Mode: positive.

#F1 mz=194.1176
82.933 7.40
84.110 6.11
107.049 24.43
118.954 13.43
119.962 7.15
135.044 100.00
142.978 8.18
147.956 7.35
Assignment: The ion is C11H16NO2+. Confidence 0.98. Retention time: 1.1 min.
Peak assignments: 135.044 C8H7O2+ (C3H9N lost) | 107.049 C7H7O+ (C4H9NO lost)

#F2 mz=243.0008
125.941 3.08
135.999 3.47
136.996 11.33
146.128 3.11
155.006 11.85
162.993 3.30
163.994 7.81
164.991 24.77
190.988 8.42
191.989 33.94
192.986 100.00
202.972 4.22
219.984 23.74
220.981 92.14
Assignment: Unknown. Retention time: 1.3 min.

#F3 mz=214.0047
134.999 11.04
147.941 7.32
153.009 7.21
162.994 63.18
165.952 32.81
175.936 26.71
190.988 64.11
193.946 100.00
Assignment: No annotation. Retention time: 1.4 min.

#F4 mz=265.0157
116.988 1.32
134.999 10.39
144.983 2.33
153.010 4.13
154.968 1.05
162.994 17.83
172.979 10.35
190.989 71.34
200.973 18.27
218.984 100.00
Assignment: Unknown. Retention time: 1.4 min.

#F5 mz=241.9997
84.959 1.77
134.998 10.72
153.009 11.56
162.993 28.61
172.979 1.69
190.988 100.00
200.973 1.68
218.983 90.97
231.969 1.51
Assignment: No confident match or formula. Retention time: 1.5 min.

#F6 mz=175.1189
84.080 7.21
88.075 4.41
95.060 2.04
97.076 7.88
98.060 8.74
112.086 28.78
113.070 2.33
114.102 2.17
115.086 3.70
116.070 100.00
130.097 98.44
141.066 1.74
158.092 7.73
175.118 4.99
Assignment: [M+H]+ of C6H14N4O2: Arginine, NC(N)=NCCCC(N)C(=O)O. Likely class: Carboxylic acids and derivatives. Confidence 0.91. Retention time: 1.5 min.
Ranked candidates for C6H14N4O2 [M+H]+: Arginine, NC(N)=NCCCC(N)C(=O)O 0.91 | not listed 0.09
Peak assignments: 175.118 C6H15N4O2+ precursor | 158.092 C6H12N3O2+ (NH3 lost) | 130.097 C5H12N3O+ (CH3NO lost) | 116.070 C5H10NO2+ (CH5N3 lost) | 112.086 C5H10N3+ (CH5NO2 lost) | 98.060 C5H8NO+ (CH7N3O lost) | 97.076 C5H9N2+ (CH6N2O2 lost) | 88.075 C4H10NO+ (C2H5N3O lost) | 84.080 C5H10N+ (CH5N3O2 lost)

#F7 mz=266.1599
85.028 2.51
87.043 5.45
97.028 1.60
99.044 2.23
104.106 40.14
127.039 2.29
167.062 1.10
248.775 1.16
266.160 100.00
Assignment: The ion is C11H24NO6+. Confidence 1.00. Retention time: 1.6 min.
Peak assignments: 266.160 C11H24NO6+ precursor | 127.039 C6H7O3+ | 104.106 C5H14NO+ | 99.044 C5H7O2+ | 87.043 C4H7O2+ | 85.028 C4H5O2+

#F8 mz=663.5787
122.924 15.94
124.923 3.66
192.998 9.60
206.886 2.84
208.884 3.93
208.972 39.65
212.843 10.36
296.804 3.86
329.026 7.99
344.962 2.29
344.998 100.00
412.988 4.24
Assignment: Unknown. Retention time: 1.6 min.

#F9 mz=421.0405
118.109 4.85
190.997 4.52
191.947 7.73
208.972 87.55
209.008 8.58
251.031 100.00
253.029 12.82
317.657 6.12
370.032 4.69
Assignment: Unassigned. Retention time: 1.7 min.

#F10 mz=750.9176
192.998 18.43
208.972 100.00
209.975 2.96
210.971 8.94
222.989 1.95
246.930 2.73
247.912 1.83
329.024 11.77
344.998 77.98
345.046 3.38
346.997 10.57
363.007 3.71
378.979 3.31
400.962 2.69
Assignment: No confident match or formula. Retention time: 1.7 min.

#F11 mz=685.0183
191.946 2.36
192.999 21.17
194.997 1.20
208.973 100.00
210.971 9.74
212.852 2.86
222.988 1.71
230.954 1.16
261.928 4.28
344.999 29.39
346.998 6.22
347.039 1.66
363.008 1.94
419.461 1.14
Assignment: Unassigned. Retention time: 1.7 min.

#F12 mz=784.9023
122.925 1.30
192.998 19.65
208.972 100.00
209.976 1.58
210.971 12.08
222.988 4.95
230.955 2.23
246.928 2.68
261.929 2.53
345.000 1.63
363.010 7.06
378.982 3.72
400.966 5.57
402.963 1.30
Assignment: Not annotated. Retention time: 1.7 min.

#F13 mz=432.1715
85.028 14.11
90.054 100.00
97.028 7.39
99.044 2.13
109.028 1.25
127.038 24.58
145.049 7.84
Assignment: Ion formula probably C15H30NO13+. Another ion of the same compound would help confirm this. Confidence 0.79. Retention time: 1.7 min.
Peak assignments: 145.049 C6H9O4+ | 127.038 C6H7O3+ | 97.028 C5H5O2+ | 90.054 C3H8NO2+ | 85.028 C4H5O2+

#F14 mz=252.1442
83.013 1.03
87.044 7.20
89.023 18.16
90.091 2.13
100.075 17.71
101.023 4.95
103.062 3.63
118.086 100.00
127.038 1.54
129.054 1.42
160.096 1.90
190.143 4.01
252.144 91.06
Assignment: Ion formula probably C10H22NO6+. Confidence 0.60. Retention time: 1.7 min.
Peak assignments: 252.144 C10H22NO6+ precursor | 190.143 C9H20NO3+ (CH2O3 lost) | 118.086 C5H12NO2+ | 101.023 C4H5O3+ | 100.075 C5H10NO+ | 89.023 C3H5O3+ | 87.044 C4H7O2+

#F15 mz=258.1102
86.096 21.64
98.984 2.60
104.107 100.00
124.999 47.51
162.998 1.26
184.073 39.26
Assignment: C8H20NO6P, seen as [M+H]+. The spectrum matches Glycero-3-phosphocholine, C[N+](C)(C)CCOP(=O)([O-])OCC(O)CO (MSI level 2). Belongs to Lipids and lipid-like molecules / Glycerophospholipids. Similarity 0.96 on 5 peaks. Retention time: 1.7 min.
Peak assignments: 184.073 C5H15NO4P+ (C3H6O2 lost) | 124.999 C2H6O4P+ | 104.107 C5H14NO+ | 98.984 H4O4P+ | 86.096 C5H12N+

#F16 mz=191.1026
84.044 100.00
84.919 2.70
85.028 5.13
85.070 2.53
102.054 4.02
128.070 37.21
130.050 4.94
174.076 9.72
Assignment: Likely formula C7H14N2O4 ([M+H]+, ion C7H15N2O4+). Likely class: Carboxylic acids and derivatives. Confidence 0.97. Retention time: 1.7 min.
Ranked candidates for C7H14N2O4 [M+H]+: n5-(2-hydroxyethyl)-l-glutamine, NC(CCC(=O)NCCO)C(=O)O 0.41 | not listed 0.59
Peak assignments: 174.076 C7H12NO4+ (NH3 lost) | 130.050 C5H8NO3+ (C2H7NO lost) | 128.070 C6H10NO2+ (CH5NO2 lost) | 102.054 C4H8NO2+ (C3H7NO2 lost) | 85.028 C4H5O2+ | 84.044 C4H6NO+

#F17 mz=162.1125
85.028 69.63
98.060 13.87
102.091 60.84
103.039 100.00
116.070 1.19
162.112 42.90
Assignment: The ion is C7H16NO3+. Confidence 1.00. Retention time: 1.7 min.
Peak assignments: 162.112 C7H16NO3+ precursor | 103.039 C4H7O3+ (C3H9N lost) | 102.091 C5H12NO+ (C2H4O2 lost) | 98.060 C5H8NO+ (C2H8O2 lost) | 85.028 C4H5O2+ (C3H11NO lost)

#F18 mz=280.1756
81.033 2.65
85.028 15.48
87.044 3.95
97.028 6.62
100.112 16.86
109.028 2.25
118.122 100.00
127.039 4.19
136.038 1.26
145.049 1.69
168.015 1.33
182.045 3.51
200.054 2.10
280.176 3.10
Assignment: The ion is C12H26NO6+. Confidence 1.00. Retention time: 1.8 min.
Peak assignments: 280.176 C12H26NO6+ precursor | 127.039 C6H7O3+ | 118.122 C6H16NO+ | 100.112 C6H14N+ | 97.028 C5H5O2+ | 85.028 C4H5O2+

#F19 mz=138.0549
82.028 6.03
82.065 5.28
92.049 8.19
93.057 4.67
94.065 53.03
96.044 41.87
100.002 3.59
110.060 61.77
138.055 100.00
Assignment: The ion is C7H8NO2+. Likely class: Pyridines and derivatives. Confidence 1.00. Retention time: 1.8 min.
Peak assignments: 138.055 C7H8NO2+ precursor | 110.060 C6H8NO+ (CO lost) | 96.044 C5H6NO+ (C2H2O lost) | 94.065 C6H8N+ (CO2 lost) | 92.049 C6H6N+ (CH2O2 lost) | 82.065 C5H8N+ (C2O2 lost) | 82.028 C4H4NO+ (C3H4O lost)

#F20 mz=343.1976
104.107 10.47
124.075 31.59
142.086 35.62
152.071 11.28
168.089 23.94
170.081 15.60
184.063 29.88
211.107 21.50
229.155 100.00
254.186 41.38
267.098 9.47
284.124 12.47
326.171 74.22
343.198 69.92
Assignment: The ion is C15H27N4O5+. Confidence 0.94. Retention time: 1.8 min.
Peak assignments: 343.198 C15H27N4O5+ precursor | 284.124 C12H18N3O5+ (C3H9N lost) | 254.186 C13H24N3O2+ (C2H3NO3 lost) | 229.155 C11H21N2O3+ | 211.107 C10H15N2O3+ | 184.063 C11H8N2O+• | 170.081 C8H12NO3+ | 168.089 C8H12N2O2+• | 152.071 C8H10NO2+ | 142.086 C7H12NO2+ | 124.075 C7H10NO+ | 104.107 C5H14NO+

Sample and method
Acquired on: Orbitrap Fusion
Run type: pooled QC
Method: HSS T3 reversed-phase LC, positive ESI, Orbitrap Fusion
Dataset: Sorghum Root Metabolomics
Keywords: Sorghum, root, plant
